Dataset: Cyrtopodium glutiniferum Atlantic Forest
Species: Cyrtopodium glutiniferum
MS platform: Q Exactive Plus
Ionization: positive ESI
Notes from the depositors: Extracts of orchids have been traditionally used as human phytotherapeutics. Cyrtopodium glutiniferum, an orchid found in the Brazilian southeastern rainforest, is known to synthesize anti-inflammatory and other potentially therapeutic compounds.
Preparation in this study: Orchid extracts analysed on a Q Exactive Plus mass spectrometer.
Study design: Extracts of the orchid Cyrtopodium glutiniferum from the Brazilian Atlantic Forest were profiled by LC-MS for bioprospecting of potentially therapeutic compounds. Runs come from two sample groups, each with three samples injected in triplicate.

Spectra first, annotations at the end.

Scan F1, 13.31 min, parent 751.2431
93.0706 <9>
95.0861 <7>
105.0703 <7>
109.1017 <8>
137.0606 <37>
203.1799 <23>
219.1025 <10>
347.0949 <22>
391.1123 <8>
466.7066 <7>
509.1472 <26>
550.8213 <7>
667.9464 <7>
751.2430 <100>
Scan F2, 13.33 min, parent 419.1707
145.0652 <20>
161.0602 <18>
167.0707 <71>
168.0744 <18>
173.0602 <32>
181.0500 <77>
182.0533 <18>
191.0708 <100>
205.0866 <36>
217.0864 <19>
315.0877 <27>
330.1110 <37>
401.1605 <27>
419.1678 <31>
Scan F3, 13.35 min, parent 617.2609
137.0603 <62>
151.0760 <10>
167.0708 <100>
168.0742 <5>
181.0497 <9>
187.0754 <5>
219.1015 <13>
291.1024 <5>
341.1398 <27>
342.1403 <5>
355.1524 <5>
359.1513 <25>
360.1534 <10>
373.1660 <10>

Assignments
F1 (751.2431): Composition C33H44NaO18+; not identified further.
Annotated peaks: m/z 751.2430 precursor; m/z 219.1025 C13H15O3+; m/z 203.1799 C15H23+; m/z 137.0606 C8H9O2+; m/z 109.1017 C8H13+; m/z 105.0703 C8H9+; m/z 95.0861 C7H11+; m/z 93.0706 C7H9+
F2 (419.1707): syringaresinol, COc1cc(C2OCC3C(c4cc(OC)c(O)c(OC)c4)OCC23)cc(OC)c1O or a close isomer (C22H26O8, [M+H]+).
Annotated peaks: m/z 419.1678 precursor; m/z 401.1605 C22H25O7+ loss of H2O; m/z 330.1110 C18H18O6+•; m/z 315.0877 C17H15O6+; m/z 217.0864 C13H13O3+; m/z 205.0866 C12H13O3+; m/z 191.0708 C11H11O3+; m/z 181.0500 C9H9O4+; m/z 173.0602 C11H9O2+; m/z 167.0707 C9H11O3+; m/z 161.0602 C10H9O2+; m/z 145.0652 C10H9O+
Candidates for C22H26O8 [M+H]+, with the chance of each: 25% syringaresinol, COc1cc(C2OCC3C(c4cc(OC)c(O)c(OC)c4)OCC23)cc(OC)c1O; 75% something else
F3 (617.2609): Ion C32H41O12+, likely [M+H]+ of C32H40O12; structure open.
Annotated peaks: m/z 373.1660 C21H25O6+; m/z 359.1513 C20H23O6+; m/z 341.1398 C20H21O5+; m/z 291.1024 C19H15O3+; m/z 187.0754 C12H11O2+; m/z 181.0497 C9H9O4+; m/z 167.0708 C9H11O3+; m/z 151.0760 C9H11O2+; m/z 137.0603 C8H9O2+
